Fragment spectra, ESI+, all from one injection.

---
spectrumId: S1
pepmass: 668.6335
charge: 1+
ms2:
- [369.350, 999, "C27H45+"]
- [147.116, 85, "C11H15+"]
- [161.132, 84, "C12H17+"]
- [135.117, 70, "C10H15+"]
- [243.210, 62, "C18H27+"]
- [189.163, 59, "C14H21+"]
- [149.132, 49, "C11H17+"]
- [161.071, 40]
- [508.278, 40]
- [175.147, 36]
- [95.085, 35]
- [108.038, 33]
- [65.916, 32]
Annotation: cholesteryl ester; CE 18:1; C45H78O2; [M+NH4]+.

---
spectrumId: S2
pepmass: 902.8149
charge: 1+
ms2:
- [603.533, 999, "C39H71O4+"]
- [577.518, 222, "C37H69O4+"]
- [629.549, 155, "C41H73O4+"]
- [601.517, 93, "C39H69O4+"]
- [265.252, 84, "C18H33O+"]
- [605.549, 81, "C39H73O4+"]
- [339.288, 72, "C21H39O3+"]
- [95.085, 59, "C7H11+"]
- [67.060, 44]
- [579.534, 44, "C37H71O4+"]
- [81.070, 41, "C6H9+"]
- [121.100, 39]
- [313.273, 34]
- [83.085, 33]
- [135.116, 30]
- [109.101, 29]
- [575.503, 28]
- [247.242, 25]
- [551.503, 24]
- [69.070, 21]
- [97.101, 21]
- [67.054, 21]
- [631.567, 20]
Annotation: [M+NH4]+ of TG 54:3, C57H104O6 (rule-based lipid annotation). Sum composition; the individual chains are not resolved.

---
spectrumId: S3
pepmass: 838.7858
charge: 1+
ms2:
- [565.517, 999, "C36H69O4+"]
- [551.502, 519, "C35H67O4+"]
- [537.486, 135, "C34H65O4+"]
- [579.533, 81, "C37H71O4+"]
- [239.236, 60, "C16H31O+"]
- [95.085, 45, "C7H11+"]
- [83.085, 37]
- [81.070, 36]
- [109.101, 34]
- [71.085, 33]
- [593.552, 28]
- [97.101, 22]
- [85.101, 21]
Annotation: [M+NH4]+ of TG 49:0, C52H100O6 (rule-based lipid annotation).

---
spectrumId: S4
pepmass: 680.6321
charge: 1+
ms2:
- [369.350, 999, "C27H45+"]
- [607.392, 518]
- [663.456, 433]
- [551.328, 277]
- [438.923, 229]
- [649.342, 222]
- [167.132, 187]
- [154.889, 186]
- [154.814, 183]
- [91.958, 174]
Annotation: Level 3: CE 19:2 | C46H78O2 | [M+NH4]+.

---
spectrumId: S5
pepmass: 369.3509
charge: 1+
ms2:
- [369.350, 999, "C27H45+ precursor"]
- [161.132, 180, "C12H17+"]
- [147.116, 164, "C11H15+"]
- [135.116, 160, "C10H15+"]
- [243.210, 93, "C18H27+ (C9H18 lost)"]
- [109.101, 93, "C8H13+"]
- [175.148, 84, "C13H19+ (C14H26 lost)"]
- [149.132, 82, "C11H17+"]
- [95.085, 69, "C7H11+"]
- [203.179, 62, "C15H23+ (C12H22 lost)"]
- [81.070, 58, "C6H9+"]
- [189.163, 57, "C14H21+ (C13H24 lost)"]
- [259.241, 56, "C19H31+ (C8H14 lost)"]
- [233.226, 49, "C17H29+ (C10H16 lost)"]
- [83.085, 48, "C6H11+"]
- [97.101, 47, "C7H13+"]
- [215.178, 47, "C16H23+ (C11H22 lost)"]
- [71.085, 46, "C5H11+"]
- [287.271, 46]
- [123.116, 46, "C9H15+"]
- [111.117, 45, "C8H15+"]
- [121.101, 44, "C9H13+"]
- [257.226, 44, "C19H29+ (C8H16 lost)"]
- [217.195, 37, "C16H25+ (C11H20 lost)"]
- [163.148, 36, "C12H19+"]
- [165.163, 34, "C12H21+"]
- [85.101, 32, "C6H13+"]
- [229.194, 28, "C17H25+ (C10H20 lost)"]
Annotation: Ion formula C27H45+; adduct and structure open. May be an in-source fragment.

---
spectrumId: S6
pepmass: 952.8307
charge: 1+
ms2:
- [653.547, 999, "C43H73O4+"]
- [605.547, 896, "C39H73O4+"]
- [651.531, 686, "C43H71O4+"]
- [95.085, 382, "C7H11+"]
- [454.954, 362]
- [313.252, 356, "C22H33O+"]
- [547.602, 353]
- [284.187, 341]
- [417.294, 339]
- [814.017, 333]
- [335.067, 318]
- [81.070, 300, "C6H9+"]
- [135.117, 284, "C10H15+"]
- [111.143, 263]
- [81.061, 262]
- [66.054, 225]
Annotation: Ion formula C61H110NO6+; adduct and structure open.

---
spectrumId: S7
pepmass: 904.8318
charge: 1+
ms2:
- [605.549, 999, "C39H73O4+"]
- [577.517, 407, "C37H69O4+"]
- [603.533, 391, "C39H71O4+"]
- [631.564, 301, "C41H75O4+"]
- [265.251, 70, "C18H33O+"]
- [95.083, 42]
- [109.098, 32]
- [97.098, 26]
- [67.058, 24]
- [81.067, 23]
- [83.083, 22]
- [293.283, 21]
- [247.242, 20]
Annotation: triacylglycerol; TG 54:2; C57H106O6; [M+NH4]+.

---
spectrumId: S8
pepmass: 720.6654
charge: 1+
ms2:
- [369.350, 999, "C27H45+"]
- [524.803, 135]
- [619.114, 82]
- [488.785, 80]
- [198.062, 69]
- [65.062, 68]
Annotation: cholesteryl ester; CE 22:3; C49H82O2; [M+NH4]+.

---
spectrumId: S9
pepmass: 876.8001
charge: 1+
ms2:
- [577.517, 999, "C37H69O4+"]
- [603.533, 424, "C39H71O4+"]
- [265.251, 60, "C18H33O+"]
- [605.549, 58, "C39H73O4+"]
- [575.501, 57, "C37H67O4+"]
- [95.085, 41, "C7H11+"]
- [83.085, 35]
- [239.236, 33]
- [109.101, 31]
- [97.101, 28]
- [81.070, 26]
- [71.086, 20]
Annotation: Level 3: TG 52:2 | C55H102O6 | [M+NH4]+.

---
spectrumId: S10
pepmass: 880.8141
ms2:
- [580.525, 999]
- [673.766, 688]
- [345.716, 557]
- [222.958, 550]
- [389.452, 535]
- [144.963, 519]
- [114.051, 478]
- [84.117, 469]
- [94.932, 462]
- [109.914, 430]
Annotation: Unassigned.

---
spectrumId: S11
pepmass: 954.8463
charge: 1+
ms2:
- [655.567, 999]
- [603.531, 747, "C39H71O4+"]
- [630.537, 284]
- [429.178, 262]
- [734.459, 256]
- [339.287, 248, "C21H39O3+"]
- [149.131, 205]
- [348.808, 200]
Annotation: Level 3: TG 58:5 | C61H108O6 | [M+NH4]+.

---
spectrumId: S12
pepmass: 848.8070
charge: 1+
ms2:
- [575.538, 999, "C38H71O3+"]
- [549.521, 717, "C36H69O3+"]
- [97.101, 370, "C7H13+"]
- [563.528, 282]
- [69.070, 281, "C5H9+"]
- [83.085, 242, "C6H11+"]
- [577.546, 238]
- [99.875, 216]
- [96.919, 207]
- [71.086, 206, "C5H11+"]
- [293.227, 202]
- [111.116, 190, "C8H15+"]
- [220.817, 190]
Annotation: Ion formula probably C54H106NO5+.

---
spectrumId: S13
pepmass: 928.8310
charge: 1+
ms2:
- [629.549, 999, "C41H73O4+"]
- [605.547, 482, "C39H73O4+"]
- [627.531, 478, "C41H71O4+"]
- [577.517, 388, "C37H69O4+"]
- [603.533, 359, "C39H71O4+"]
- [655.563, 316, "C43H75O4+"]
- [339.290, 172, "C24H37N+•"]
- [81.070, 140, "C6H9+"]
- [265.252, 122, "C18H33O+"]
- [95.086, 122, "C7H11+"]
- [601.510, 121]
- [83.085, 94, "C6H11+"]
- [289.253, 74, "C20H33O+"]
- [67.054, 71, "C5H7+"]
- [313.273, 68, "C19H37O3+"]
- [109.101, 65, "C8H13+"]
- [135.116, 62, "C10H15+"]
- [271.243, 61]
- [345.277, 58, "C23H37O2+"]
- [121.101, 56, "C9H13+"]
- [416.431, 55]
- [276.072, 49]
- [312.026, 45]
- [273.259, 45]
- [235.260, 43]
- [69.950, 43]
- [179.191, 42]
- [344.802, 41]
Annotation: [M+NH4]+ of TG 56:4, C59H106O6 (rule-based lipid annotation).

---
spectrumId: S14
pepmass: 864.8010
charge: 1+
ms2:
- [591.533, 999, "C38H71O4+"]
- [565.517, 668, "C36H69O4+"]
- [577.517, 611, "C37H69O4+"]
- [563.502, 224, "C36H67O4+"]
- [551.502, 200, "C35H67O4+"]
- [579.533, 106, "C37H71O4+"]
- [95.085, 78, "C7H11+"]
- [605.549, 71, "C39H73O4+"]
- [239.236, 61, "C16H31O+"]
- [109.101, 56, "C8H13+"]
- [83.085, 53, "C6H11+"]
- [81.070, 52, "C6H9+"]
- [265.252, 45, "C18H33O+"]
- [71.085, 45, "C5H11+"]
- [97.101, 42, "C7H13+"]
- [123.116, 33]
- [85.101, 29]
- [253.251, 25]
- [111.117, 23]
- [537.486, 22]
- [67.053, 22]
- [69.069, 21]
Annotation: Level 3: TG 51:1 | C54H102O6 | [M+NH4]+.

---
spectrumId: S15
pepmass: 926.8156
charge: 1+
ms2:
- [605.547, 999, "C39H73O4+"]
- [625.517, 528, "C41H69O4+"]
- [627.531, 402, "C41H71O4+"]
- [203.179, 373, "C15H23+"]
- [579.533, 366, "C37H71O4+"]
- [653.550, 284, "C43H73O4+"]
- [339.288, 257, "C21H39O3+"]
- [185.133, 246]
- [133.101, 211, "C10H13+"]
- [269.227, 204]
- [564.861, 169]
- [71.086, 168, "C5H11+"]
- [95.085, 155, "C7H11+"]
- [470.124, 147]
- [395.917, 143]
- [120.846, 139]
- [109.100, 137, "C8H13+"]
- [167.821, 131]
- [102.898, 127]
Annotation: Lipid: TG 56:5 (C59H104O6, [M+NH4]+).

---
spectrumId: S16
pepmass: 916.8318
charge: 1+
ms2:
- [617.547, 999, "C40H73O4+"]
- [603.535, 495]
- [643.560, 166]
- [605.547, 161, "C39H73O4+"]
- [591.530, 157]
- [615.532, 155, "C40H71O4+"]
- [629.547, 154, "C41H73O4+"]
- [589.513, 126]
- [577.516, 114, "C37H69O4+"]
- [631.562, 98, "C41H75O4+"]
- [619.560, 95]
- [807.304, 81]
- [259.988, 73]
- [95.085, 70, "C7H11+"]
- [302.889, 67]
- [194.956, 65]
- [127.874, 63]
- [470.847, 62]
- [69.070, 62, "C5H9+"]
- [173.874, 62]
- [184.164, 61]
- [97.101, 58, "C7H13+"]
- [138.822, 54]
Annotation: triacylglycerol; TG 55:3; C58H106O6; [M+NH4]+. Sum composition; the individual chains are not resolved.

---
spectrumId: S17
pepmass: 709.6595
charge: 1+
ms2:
- [59.061, 999, "C2H7N2+"]
- [650.508, 110]
- [682.276, 106]
- [192.808, 94]
- [163.998, 92]
- [215.211, 91, "C12H27N2O+"]
- [459.890, 89]
- [111.143, 82]
- [259.137, 78]
- [54.042, 66]
- [63.890, 58]
Annotation: Ion formula C47H85N2O2+; adduct and structure open. This ion alone may not settle the call.

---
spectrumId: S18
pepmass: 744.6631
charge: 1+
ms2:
- [369.349, 999, "C27H45+"]
- [644.239, 356]
- [350.359, 326]
- [314.214, 321]
- [73.875, 314]
- [359.256, 294]
- [66.034, 259, "C4H4N+"]
- [57.924, 241]
Annotation: CE 24:5, C51H82O2, [M+NH4]+; cholesteryl ester by its class-specific fragments.

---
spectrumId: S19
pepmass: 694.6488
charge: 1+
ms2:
- [369.350, 999, "C27H45+"]
- [290.309, 119]
- [418.418, 104]
- [606.906, 102]
- [570.640, 101]
- [564.918, 95]
- [436.101, 93]
- [566.314, 93]
- [164.876, 92]
- [479.133, 89]
Annotation: CE 20:2, C47H80O2, [M+NH4]+; cholesteryl ester by its class-specific fragments.

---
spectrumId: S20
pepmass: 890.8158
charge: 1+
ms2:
- [591.533, 999, "C38H71O4+"]
- [577.517, 446, "C37H69O4+"]
- [617.548, 398, "C40H73O4+"]
- [603.533, 266, "C39H71O4+"]
- [605.548, 101, "C39H73O4+"]
- [589.517, 82, "C38H69O4+"]
- [563.501, 68, "C36H67O4+"]
- [95.085, 67, "C7H11+"]
- [265.252, 63, "C18H33O+"]
- [109.101, 44, "C8H13+"]
- [81.070, 44, "C6H9+"]
- [97.101, 43, "C7H13+"]
- [83.085, 41, "C6H11+"]
- [279.267, 27]
- [123.117, 26]
- [135.116, 25]
- [121.101, 24]
- [69.070, 23]
- [239.235, 21]
- [71.085, 21]
- [67.054, 21]
Annotation: Level 3: TG 53:2 | C56H104O6 | [M+NH4]+.

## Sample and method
Organism or sample type: Homo sapiens
Acquired on: Thermo Q Exactive Orbitrap
Strain: CWR22res
Material: prostate cancer cells
Extract: butanol-methanol 1:1
Genotype: empty vector control
This injection: condition: CWR22res_EV; chromatography: Reversed phase; Acquity CSH C18 (100 x 2.1mm, 1.7um)
Data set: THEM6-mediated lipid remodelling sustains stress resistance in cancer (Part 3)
